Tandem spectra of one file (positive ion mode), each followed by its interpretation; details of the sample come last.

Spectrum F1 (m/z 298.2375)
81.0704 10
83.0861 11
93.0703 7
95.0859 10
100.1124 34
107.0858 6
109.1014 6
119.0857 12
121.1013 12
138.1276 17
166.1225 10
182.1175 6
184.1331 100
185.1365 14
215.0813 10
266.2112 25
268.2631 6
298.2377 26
Likely formula C17H31NO3 ([M+H]+, ion C17H32NO3+). Class: Fatty Acyls. RT = 4.9 min.
Peak assignments: m/z 81.0704 C6H9+; m/z 83.0861 C6H11+; m/z 93.0703 C7H9+; m/z 95.0859 C7H11+; m/z 100.1124 C6H14N+ (loss of C11H18O3); m/z 107.0858 C8H11+ (loss of C9H21NO3); m/z 109.1014 C8H13+ (loss of C9H19NO3); m/z 119.0857 C9H11+ (loss of C8H21NO3); m/z 121.1013 C9H13+ (loss of C8H19NO3); m/z 138.1276 C9H16N+ (loss of C8H16O3); m/z 166.1225 C10H16NO+ (loss of C7H16O2); m/z 182.1175 C10H16NO2+ (loss of C7H16O); m/z 184.1331 C10H18NO2+ (loss of C7H14O); m/z 266.2112 C16H28NO2+ (loss of CH4O); m/z 298.2377 precursor

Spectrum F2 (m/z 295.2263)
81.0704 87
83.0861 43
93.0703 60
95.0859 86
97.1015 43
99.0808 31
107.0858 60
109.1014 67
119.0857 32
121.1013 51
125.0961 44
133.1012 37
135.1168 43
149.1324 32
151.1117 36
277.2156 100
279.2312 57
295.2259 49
The ion is C18H31O3+. RT = 4.9 min.
Peak assignments: m/z 81.0704 C6H9+; m/z 83.0861 C6H11+; m/z 93.0703 C7H9+; m/z 95.0859 C7H11+; m/z 97.1015 C7H13+ (loss of C11H18O3); m/z 99.0808 C6H11O+ (loss of C12H20O2); m/z 107.0858 C8H11+ (loss of C10H20O3); m/z 109.1014 C8H13+ (loss of C10H18O3); m/z 119.0857 C9H11+ (loss of C9H20O3); m/z 121.1013 C9H13+ (loss of C9H18O3); m/z 125.0961 C8H13O+ (loss of C10H18O2); m/z 133.1012 C10H13+ (loss of C8H18O3); m/z 135.1168 C10H15+ (loss of C8H16O3); m/z 149.1324 C11H17+ (loss of C7H14O3); m/z 151.1117 C10H15O+ (loss of C8H16O2); m/z 277.2156 C18H29O2+ (loss of H2O); m/z 295.2259 precursor

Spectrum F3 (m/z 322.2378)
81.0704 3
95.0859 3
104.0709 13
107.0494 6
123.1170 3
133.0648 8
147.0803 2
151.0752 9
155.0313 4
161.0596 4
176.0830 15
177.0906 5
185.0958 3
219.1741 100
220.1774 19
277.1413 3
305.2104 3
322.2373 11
The ion is C19H32NO3+. RT = 4.9 min.
Peak assignments: m/z 107.0494 C7H7O+; m/z 133.0648 C9H9O+ (loss of C10H23NO2); m/z 151.0752 C9H11O2+ (loss of C10H21NO); m/z 176.0830 C11H12O2+•; m/z 177.0906 C11H13O2+ (loss of C8H19NO); m/z 219.1741 C15H23O+ (loss of C4H9NO2); m/z 322.2373 precursor
Ranked candidates for C19H28O3 [M+NH4]+: 0.19 C=C(C)C(=O)OCc1cc(C(C)(C)C)c(O)c(C(C)(C)C)c1; 0.81 none of these

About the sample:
Species named by the depositors: Bike
MS platform: Q Exactive
Preparation in this study: Surfaces swabbed with prewashed 50% ethanol swabs; data-dependent MS/MS on a Q Exactive.
Study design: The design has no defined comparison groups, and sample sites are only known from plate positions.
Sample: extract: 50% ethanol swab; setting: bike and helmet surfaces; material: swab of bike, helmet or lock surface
Title: Wide MS Course Human Habitat Group 1
